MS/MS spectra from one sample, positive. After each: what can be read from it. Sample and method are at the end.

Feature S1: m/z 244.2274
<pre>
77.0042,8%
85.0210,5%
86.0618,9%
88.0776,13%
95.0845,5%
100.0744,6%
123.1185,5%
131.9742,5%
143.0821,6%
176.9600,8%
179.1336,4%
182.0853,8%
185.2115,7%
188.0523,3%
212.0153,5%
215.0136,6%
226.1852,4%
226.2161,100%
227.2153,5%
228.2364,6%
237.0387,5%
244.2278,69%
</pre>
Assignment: C14H30NO2+; most likely C14H29NO2 as [M+H]+. No structure assigned. Retention time: 254 s.
Structure candidates for C14H29NO2 [M+H]+, most likely first: 8% CCCCCCC(O)CCCN1CCOCC1 (in silico); 3% 10-morpholin-4-yldecan-1-ol, OCCCCCCCCCCN1CCOCC1 (in silico); 89% none of these
Peak formulas, by exact mass: 226.2161 C14H28NO+ loss of H2O; 244.2278 C14H30NO2+ precursor

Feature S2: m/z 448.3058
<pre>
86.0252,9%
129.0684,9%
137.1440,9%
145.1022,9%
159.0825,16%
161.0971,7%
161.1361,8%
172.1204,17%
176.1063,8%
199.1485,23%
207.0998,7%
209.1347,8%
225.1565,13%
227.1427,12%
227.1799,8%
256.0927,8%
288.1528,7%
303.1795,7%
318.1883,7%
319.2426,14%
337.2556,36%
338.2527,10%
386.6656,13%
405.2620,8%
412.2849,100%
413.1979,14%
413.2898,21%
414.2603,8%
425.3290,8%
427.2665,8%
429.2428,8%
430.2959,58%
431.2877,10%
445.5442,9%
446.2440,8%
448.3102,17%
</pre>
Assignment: Ion formula C26H42NO5+; adduct and structure open. Likely class: Steroids and steroid derivatives. Retention time: 255 s.
Structure candidates, most likely first: 7% 7-oxo-glycolithocholate, CC(CCC(=O)NCC(=O)O)C1CCC2C3C(=O)CC4CC(O)CCC4(C)C3CCC12C as [M+H]+; 3% CC(CCC(=O)NCC(=O)O)C1CCC2C3CC(O)C4CC(O)CCC4(C)C3CC(O)C12C as [M+H-H2O]+; 90% none of these
Peak formulas, by exact mass: 145.1022 C11H13+; 161.0971 C11H13O+; 176.1063 C11H14NO+; 199.1485 C15H19+; 227.1427 C16H19O+; 227.1799 C17H23+; 319.2426 C24H31+; 412.2849 C26H38NO3+ loss of 2 H2O; 430.2959 C26H40NO4+ loss of H2O; 448.3102 C26H42NO5+ precursor

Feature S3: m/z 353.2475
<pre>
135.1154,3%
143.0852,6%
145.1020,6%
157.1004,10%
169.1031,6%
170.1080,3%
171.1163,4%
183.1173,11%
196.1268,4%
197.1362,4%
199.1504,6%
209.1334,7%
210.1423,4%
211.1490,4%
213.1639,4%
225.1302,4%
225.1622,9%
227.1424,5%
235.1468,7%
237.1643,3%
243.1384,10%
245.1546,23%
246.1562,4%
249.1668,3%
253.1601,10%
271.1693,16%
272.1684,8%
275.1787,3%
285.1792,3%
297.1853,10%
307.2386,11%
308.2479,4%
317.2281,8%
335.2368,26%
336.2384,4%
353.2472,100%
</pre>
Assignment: Ion formula C24H33O2+; adduct and structure open. Likely class: Steroids and steroid derivatives. May be an in-source fragment. Retention time: 261 s.
Peak formulas, by exact mass: 143.0852 C11H11+; 145.1020 C11H13+; 157.1004 C12H13+; 171.1163 C13H15+; 183.1173 C14H15+; 209.1334 C16H17+; 211.1490 C16H19+; 213.1639 C16H21+; 227.1424 C16H19O+; 237.1643 C18H21+; 243.1384 C16H19O2+; 245.1546 C16H21O2+; 271.1693 C18H23O2+ loss of C6H10; 297.1853 C20H25O2+ loss of C4H8; 335.2368 C24H31O+ loss of H2O; 353.2472 C24H33O2+ precursor

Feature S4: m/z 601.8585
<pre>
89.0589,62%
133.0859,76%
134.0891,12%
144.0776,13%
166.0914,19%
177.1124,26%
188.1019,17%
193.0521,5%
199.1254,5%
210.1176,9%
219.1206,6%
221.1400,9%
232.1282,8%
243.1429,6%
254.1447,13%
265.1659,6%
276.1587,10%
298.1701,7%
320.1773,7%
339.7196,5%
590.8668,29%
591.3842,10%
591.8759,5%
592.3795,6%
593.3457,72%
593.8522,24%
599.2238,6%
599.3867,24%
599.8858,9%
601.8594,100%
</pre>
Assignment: No confident match or formula. Retention time: 215 s.

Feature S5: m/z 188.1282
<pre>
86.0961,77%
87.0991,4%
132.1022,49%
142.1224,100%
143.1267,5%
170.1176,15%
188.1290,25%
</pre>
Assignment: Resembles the [M+H]+ spectrum of N-acetyl-l-leucine (CC(=O)NC(CC(C)C)C(=O)O, m/z 174.1125); the precursor differs by +CH2. That gives C9H17NO3 ([M+H]+). Suggests one more CH2 (methylated form or homolog). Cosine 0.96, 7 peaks. Retention time: 167 s.
Peak formulas, by exact mass: 86.0961 C5H12N+; 132.1022 C6H14NO2+ loss of C3H4O; 142.1224 C8H16NO+ loss of CH2O2; 170.1176 C9H16NO2+ loss of H2O; 188.1290 C9H18NO3+ precursor

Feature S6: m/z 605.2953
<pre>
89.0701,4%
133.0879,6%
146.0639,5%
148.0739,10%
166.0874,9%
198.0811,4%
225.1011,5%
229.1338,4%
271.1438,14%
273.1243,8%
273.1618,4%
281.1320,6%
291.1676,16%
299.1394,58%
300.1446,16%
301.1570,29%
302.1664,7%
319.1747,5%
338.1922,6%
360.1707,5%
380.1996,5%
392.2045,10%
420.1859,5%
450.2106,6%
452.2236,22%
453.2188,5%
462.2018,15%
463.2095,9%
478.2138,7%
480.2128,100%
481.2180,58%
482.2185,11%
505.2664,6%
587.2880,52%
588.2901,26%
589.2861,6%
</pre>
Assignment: C33H41N4O7+; most likely C33H40N4O7 as [M+H]+. No structure assigned. Likely class: Tetrapyrroles and derivatives. Retention time: 255 s.
Peak formulas, by exact mass: 89.0701 C3H9N2O+; 166.0874 C9H12NO2+; 229.1338 C14H17N2O+; 271.1438 C16H19N2O2+; 273.1243 C15H17N2O3+; 281.1320 C22H17+; 291.1676 C11H23N4O5+; 299.1394 C17H19N2O3+; 301.1570 C20H19N3+•; 302.1664 C20H20N3+; 319.1747 C15H27O7+; 338.1922 C13H28N3O7+; 360.1707 C22H22N3O2+; 452.2236 C30H30NO3+; 453.2188 C29H29N2O3+; 462.2018 C26H28N3O5+; 478.2138 C30H28N3O3+; 480.2128 C26H30N3O6+; 505.2664 C25H37N4O7+; 587.2880 C33H39N4O6+ loss of H2O

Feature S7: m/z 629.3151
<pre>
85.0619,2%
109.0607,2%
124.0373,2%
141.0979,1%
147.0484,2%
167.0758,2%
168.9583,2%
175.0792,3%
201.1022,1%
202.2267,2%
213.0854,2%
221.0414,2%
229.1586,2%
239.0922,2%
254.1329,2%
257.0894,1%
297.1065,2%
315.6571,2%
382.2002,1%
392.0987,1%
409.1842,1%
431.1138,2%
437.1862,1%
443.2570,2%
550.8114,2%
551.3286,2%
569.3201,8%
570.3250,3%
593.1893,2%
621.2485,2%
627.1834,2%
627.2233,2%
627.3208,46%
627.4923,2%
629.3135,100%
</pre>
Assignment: No confident match or formula. Retention time: 178 s.

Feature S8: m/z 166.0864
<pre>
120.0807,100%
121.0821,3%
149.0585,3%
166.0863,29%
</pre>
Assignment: C9H11NO2, seen as [M+H]+. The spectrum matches Phenylalanine, NC(Cc1ccccc1)C(=O)O (MSI level 2). Class: Carboxylic acids and derivatives. Retention time: 37 s.
Peak formulas, by exact mass: 120.0807 C8H10N+ loss of CH2O2; 166.0863 C9H12NO2+ precursor

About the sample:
Species: Homo sapiens
Instrument: maXis impact HD
Method: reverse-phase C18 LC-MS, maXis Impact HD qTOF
Material: stool (fecal swab)
Extract: 90% ethanol-water
Data set: American Gut Phase 1 - Metabolomics
Tags: human, stool, fecal, metabolome
Repository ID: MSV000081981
